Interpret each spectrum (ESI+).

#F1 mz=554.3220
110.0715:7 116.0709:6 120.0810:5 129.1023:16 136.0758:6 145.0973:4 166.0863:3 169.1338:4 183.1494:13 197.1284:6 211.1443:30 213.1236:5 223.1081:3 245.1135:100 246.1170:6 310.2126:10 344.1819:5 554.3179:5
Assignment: Likely formula C26H43N5O8 ([M+H]+, ion C26H44N5O8+). Eluted at 2.4 min.
Chance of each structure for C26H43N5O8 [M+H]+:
  CC(C)CC(N)C(=O)N1CCCC1C(=O)NC(C(=O)N1CCCC1C(=O)NC(CCC(=O)O)C(=O)O)C(C)C (in silico) 0.09
  CCC(C)C(N)C(=O)N1CCCC1C(=O)NC(C(=O)N1CCCC1C(=O)NC(CCC(=O)O)C(=O)O)C(C)C (in silico) 0.03
  none of these 0.88
Peaks:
  110.0715 = C5H8N3+
  116.0709 = C5H10NO2+
  136.0758 = C8H10NO+
  145.0973 = C6H13N2O2+
  183.1494 = C10H19N2O+
  197.1284 = C10H17N2O2+
  211.1443 = C11H19N2O2+
  213.1236 = C10H17N2O3+
  245.1135 = C10H17N2O5+
  310.2126 = C16H28N3O3+
  344.1819 = C15H26N3O6+
  554.3179 = C26H44N5O8+ precursor

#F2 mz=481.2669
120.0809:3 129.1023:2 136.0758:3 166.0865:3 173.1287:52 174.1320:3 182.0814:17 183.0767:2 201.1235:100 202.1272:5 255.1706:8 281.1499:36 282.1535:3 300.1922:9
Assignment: Likely formula C23H36N4O7 ([M+H]+, ion C23H37N4O7+). Class: Polypeptides. Eluted at 2.5 min.
Chance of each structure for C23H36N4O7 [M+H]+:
  CCC(C)C(NC(=O)C(N)CO)C(=O)NC(C(=O)NC(Cc1ccc(O)cc1)C(=O)O)C(C)C (in silico) 0.06
  CC(C)CC(NC(=O)C(N)CO)C(=O)NC(C(=O)NC(Cc1ccc(O)cc1)C(=O)O)C(C)C (in silico) 0.04
  none of these 0.90
Peaks:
  173.1287 = C8H17N2O2+
  182.0814 = C9H12NO3+
  201.1235 = C9H17N2O3+
  255.1706 = C13H23N2O3+
  281.1499 = C14H21N2O4+
  300.1922 = C14H26N3O4+

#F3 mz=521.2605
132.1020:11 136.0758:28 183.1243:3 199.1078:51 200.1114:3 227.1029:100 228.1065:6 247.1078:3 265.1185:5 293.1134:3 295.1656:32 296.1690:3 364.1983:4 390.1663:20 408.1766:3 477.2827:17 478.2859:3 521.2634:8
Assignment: Likely formula C25H36N4O8 ([M+H]+, ion C25H37N4O8+). Class: Polypeptides. Eluted at 2.6 min.
Peaks:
  132.1020 = C6H14NO2+
  136.0758 = C8H10NO+
  199.1078 = C9H15N2O3+
  227.1029 = C10H15N2O4+
  265.1185 = C13H17N2O4+
  295.1656 = C15H23N2O4+
  364.1983 = C16H30NO8+
  390.1663 = C19H24N3O6+
  521.2634 = C25H37N4O8+ precursor

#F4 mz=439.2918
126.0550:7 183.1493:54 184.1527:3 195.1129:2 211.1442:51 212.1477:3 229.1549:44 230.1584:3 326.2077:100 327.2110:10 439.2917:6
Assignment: Likely formula C22H38N4O5 ([M+H]+, ion C22H39N4O5+). Eluted at 2.8 min.
Chance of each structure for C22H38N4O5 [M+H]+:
  CC(C)CC(N)C(=O)N1CCCC1C(=O)N1CCCC1C(=O)NC(CC(C)C)C(=O)O 0.09
  CCC(C)C(N)C(=O)N1CCCC1C(=O)N1CCCC1C(=O)NC(CC(C)C)C(=O)O (in silico) 0.07
  CCC(C)C(NC(=O)C1CCCN1C(=O)C1CCCN1C(=O)C(N)CC(C)C)C(=O)O (in silico) 0.04
  CCC(C)C(N)C(=O)N1CCCC1C(=O)N1CCCC1C(=O)NC(C(=O)O)C(C)CC (in silico) 0.04
  none of these 0.76
Peaks:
  126.0550 = C6H8NO2+
  183.1493 = C10H19N2O+
  211.1442 = C11H19N2O2+
  229.1549 = C11H21N2O3+
  326.2077 = C16H28N3O4+
  439.2917 = C22H39N4O5+ precursor

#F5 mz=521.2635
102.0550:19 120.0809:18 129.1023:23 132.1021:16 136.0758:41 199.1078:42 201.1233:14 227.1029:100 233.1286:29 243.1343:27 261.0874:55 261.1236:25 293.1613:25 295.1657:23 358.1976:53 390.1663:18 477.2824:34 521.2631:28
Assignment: Likely formula C25H36N4O8 ([M+H]+, ion C25H37N4O8+). Eluted at 2.9 min.
Peaks:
  102.0550 = C4H8NO2+
  132.1021 = C6H14NO2+
  136.0758 = C8H10NO+
  199.1078 = C9H15N2O3+
  201.1233 = C9H17N2O3+
  227.1029 = C10H15N2O4+
  233.1286 = C13H17N2O2+
  243.1343 = C11H19N2O4+
  261.0874 = C13H13N2O4+
  261.1236 = C14H17N2O3+
  293.1613 = C14H21N4O3+
  295.1657 = C15H23N2O4+
  358.1976 = C16H28N3O6+
  390.1663 = C19H24N3O6+
  521.2631 = C25H37N4O8+ precursor

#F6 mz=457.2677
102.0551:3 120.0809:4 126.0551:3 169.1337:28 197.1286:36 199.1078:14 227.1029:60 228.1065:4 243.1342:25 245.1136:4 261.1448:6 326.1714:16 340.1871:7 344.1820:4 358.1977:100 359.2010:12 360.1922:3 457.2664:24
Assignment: Likely formula C21H36N4O7 ([M+H]+, ion C21H37N4O7+). Eluted at 2.6 min.
Peaks:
  169.1337 = C9H17N2O+
  197.1286 = C10H17N2O2+
  199.1078 = C9H15N2O3+
  227.1029 = C10H15N2O4+
  243.1342 = C11H19N2O4+
  261.1448 = C11H21N2O5+
  326.1714 = C15H24N3O5+
  340.1871 = C16H26N3O5+
  344.1820 = C15H26N3O6+
  358.1977 = C16H28N3O6+ loss of C5H9NO
  457.2664 = C21H37N4O7+ precursor

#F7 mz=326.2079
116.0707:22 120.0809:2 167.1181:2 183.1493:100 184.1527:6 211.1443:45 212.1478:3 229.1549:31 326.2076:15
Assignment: Likely formula C16H27N3O4 ([M+H]+, ion C16H28N3O4+). Eluted at 2.4 min.
Chance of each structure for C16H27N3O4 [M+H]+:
  Pro-Ile-Pro, CCC(C)C(NC(=O)C1CCCN1)C(=O)N1CCCC1C(=O)O 0.47
  Pro-Leu-Pro, CC(C)CC(NC(=O)C1CCCN1)C(=O)N1CCCC1C(=O)O 0.14
  none of these 0.39
Peaks:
  116.0707 = C5H10NO2+
  183.1493 = C10H19N2O+
  211.1443 = C11H19N2O2+
  229.1549 = C11H21N2O3+ loss of C5H7NO
  326.2076 = C16H28N3O4+ precursor

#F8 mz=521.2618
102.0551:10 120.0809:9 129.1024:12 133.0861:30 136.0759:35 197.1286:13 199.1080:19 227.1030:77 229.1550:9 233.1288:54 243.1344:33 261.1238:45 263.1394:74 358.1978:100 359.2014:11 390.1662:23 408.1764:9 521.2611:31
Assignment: Likely formula C25H36N4O8 ([M+H]+, ion C25H37N4O8+). Eluted at 2.8 min.
Peaks:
  102.0551 = C4H8NO2+
  133.0861 = C6H13O3+
  136.0759 = C8H10NO+
  197.1286 = C10H17N2O2+
  199.1080 = C9H15N2O3+
  227.1030 = C10H15N2O4+
  229.1550 = C11H21N2O3+
  233.1288 = C13H17N2O2+
  243.1344 = C11H19N2O4+
  261.1238 = C14H17N2O3+
  263.1394 = C14H19N2O3+
  358.1978 = C16H28N3O6+
  390.1662 = C19H24N3O6+
  408.1764 = C19H26N3O7+
  521.2611 = C25H37N4O8+ precursor

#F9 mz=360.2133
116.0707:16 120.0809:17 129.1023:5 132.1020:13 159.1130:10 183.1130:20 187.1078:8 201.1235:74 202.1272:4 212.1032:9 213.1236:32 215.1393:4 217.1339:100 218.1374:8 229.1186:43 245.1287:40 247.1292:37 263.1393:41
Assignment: Likely formula C16H29N3O6 ([M+H]+, ion C16H30N3O6+). Eluted at 2.6 min.
Peaks:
  116.0707 = C5H10NO2+
  132.1020 = C6H14NO2+
  159.1130 = C7H15N2O2+
  183.1130 = C9H15N2O2+
  187.1078 = C8H15N2O3+
  201.1235 = C9H17N2O3+
  212.1032 = C9H14N3O3+
  213.1236 = C10H17N2O3+
  215.1393 = C10H19N2O3+
  217.1339 = C13H17N2O+
  229.1186 = C10H17N2O4+
  245.1287 = C14H17N2O2+
  247.1292 = C10H19N2O5+
  263.1393 = C14H19N2O3+ loss of C2H11NO3

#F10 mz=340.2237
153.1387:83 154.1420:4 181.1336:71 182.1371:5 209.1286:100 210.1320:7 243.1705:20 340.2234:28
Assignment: Likely formula C17H29N3O4 ([M+H]+, ion C17H30N3O4+). Eluted at 2.4 min.
Peaks:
  153.1387 = C9H17N2+
  181.1336 = C10H17N2O+
  209.1286 = C11H17N2O2+
  243.1705 = C12H23N2O3+ loss of C5H7NO
  340.2234 = C17H30N3O4+ precursor

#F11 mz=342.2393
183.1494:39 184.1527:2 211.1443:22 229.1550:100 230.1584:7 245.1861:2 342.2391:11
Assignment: diprotin A, CCC(C)C(N)C(=O)N1CCCC1C(=O)NC(C(=O)O)C(C)CC or a close isomer (C17H31N3O4, [M+H]+). Eluted at 2.7 min.
Chance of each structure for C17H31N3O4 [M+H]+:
  diprotin A, CCC(C)C(N)C(=O)N1CCCC1C(=O)NC(C(=O)O)C(C)CC 0.20
  Leu-Pro-Ile, CCC(C)C(NC(=O)C1CCCN1C(=O)C(N)CC(C)C)C(=O)O 0.07
  Ile-Pro-Leu, CCC(C)C(N)C(=O)N1CCCC1C(=O)NC(CC(C)C)C(=O)O 0.06
  Leu-Pro-Leu, CC(C)CC(N)C(=O)N1CCCC1C(=O)NC(CC(C)C)C(=O)O 0.05
  none of these 0.62
Peaks:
  183.1494 = C10H19N2O+
  211.1443 = C11H19N2O2+
  229.1550 = C11H21N2O3+
  342.2391 = C17H32N3O4+ precursor

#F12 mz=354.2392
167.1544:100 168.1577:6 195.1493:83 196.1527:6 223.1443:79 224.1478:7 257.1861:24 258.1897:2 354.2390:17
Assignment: Likely formula C18H31N3O4 ([M+H]+, ion C18H32N3O4+). Eluted at 2.7 min.
Peaks:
  167.1544 = C10H19N2+
  195.1493 = C11H19N2O+
  223.1443 = C12H19N2O2+
  257.1861 = C13H25N2O3+ loss of C5H7NO
  354.2390 = C18H32N3O4+ precursor

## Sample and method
Species: Paraburkholderia sp. GV052
Mass spectrometer: Q Exactive
Extract: methanol-water (1:1)
Strain: Paraburkholderia sp. GV052
Medium: R2A
Method: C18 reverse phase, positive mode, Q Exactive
Material: culture supernatant
Project: Populus trees 153 microbial isolates
